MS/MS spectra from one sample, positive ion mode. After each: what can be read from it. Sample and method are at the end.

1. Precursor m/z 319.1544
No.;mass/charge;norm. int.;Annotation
1;95.0492;100;C6H7O+
2;105.0700;18;C8H9+
3;107.0856;19;C8H11+
4;119.0857;25;C9H11+
5;131.0857;23;C10H11+ loss of C8H12O5
6;133.1013;22;C10H13+ loss of C8H10O5
7;135.0805;15;C9H11O+ loss of C9H12O4
8;145.1013;16;
9;157.1014;17;C12H13+ loss of C6H10O5
10;159.0807;17;C11H11O+ loss of C7H12O4
11;161.0963;18;C11H13O+ loss of C7H10O4
12;171.1170;20;C13H15+ loss of C5H8O5
13;199.1119;21;C14H15O+ loss of C4H8O4
14;213.1277;23;C15H17O+ loss of C3H6O4
15;227.1071;18;C15H15O2+ loss of C3H8O3
16;241.1230;21;C16H17O2+ loss of C2H6O3
17;301.1805;23;
18;301.2168;15;
ID: The ion is C18H23O5+. Estimated probability 0.97. Elutes at 8.9 min.

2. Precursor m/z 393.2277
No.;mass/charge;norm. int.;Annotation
1;93.0700;45;C7H9+
2;105.0700;92;C8H9+
3;107.0856;56;C8H11+
4;119.0856;71;C9H11+
5;131.0856;69;C10H11+
6;133.1012;51;C10H13+
7;143.0856;55;C11H11+
8;145.1013;80;
9;157.1013;57;C12H13+
10;171.1169;63;C13H15+
11;177.0910;52;C11H13O2+
12;189.1275;63;C13H17O+
13;217.1226;100;C14H17O2+ loss of C8H16O4
14;243.1382;80;C16H19O2+ loss of C6H14O4
15;245.1538;64;C16H21O2+ loss of C6H12O4
16;261.1483;46;C16H21O3+ loss of C6H12O3
17;297.1849;79;C20H25O2+ loss of C2H8O4
18;315.1952;52;C20H27O3+ loss of C2H6O3
ID: The ion is C22H33O6+. Estimated probability 1.00. Elutes at 8.9 min.

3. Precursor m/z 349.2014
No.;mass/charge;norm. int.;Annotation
1;81.0701;41;C6H9+
2;95.0856;47;C7H11+
3;107.0856;47;C8H11+
4;109.1013;38;C8H13+
5;119.0856;49;C9H11+
6;121.1012;48;C9H13+
7;133.1013;44;C10H13+
8;135.0805;50;C9H11O+
9;145.1013;47;
10;157.1013;38;C12H13+ loss of C8H16O5
11;159.1170;45;C12H15+ loss of C8H14O5
12;161.0963;38;C11H13O+ loss of C9H16O4
13;271.1696;55;C18H23O2+ loss of C2H6O3
14;285.1854;74;C19H25O2+ loss of CH2O2 + H2O
15;303.1955;38;C19H27O3+ loss of CH2O2
16;313.1800;70;C20H25O3+ loss of 2 H2O
17;331.1900;100;C20H27O4+ loss of H2O
18;349.2015;95;C20H29O5+ (precursor)
ID: C20H29O5+; most likely C20H28O5 as [M+H]+. No structure assigned. Estimated probability 0.89. Elutes at 8.9 min.

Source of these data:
Source given for the study: environmental samples
Acquired on: Q Exactive
Study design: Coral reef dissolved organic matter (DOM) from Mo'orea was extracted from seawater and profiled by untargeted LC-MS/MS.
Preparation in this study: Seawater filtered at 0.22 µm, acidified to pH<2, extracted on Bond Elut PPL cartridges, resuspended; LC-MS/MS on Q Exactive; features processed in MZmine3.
Method: Q Exactive LC-MS/MS, PPL extract
Material: seawater DOM (PPL extract)
Setting: coral reef, Mo'orea
Dataset: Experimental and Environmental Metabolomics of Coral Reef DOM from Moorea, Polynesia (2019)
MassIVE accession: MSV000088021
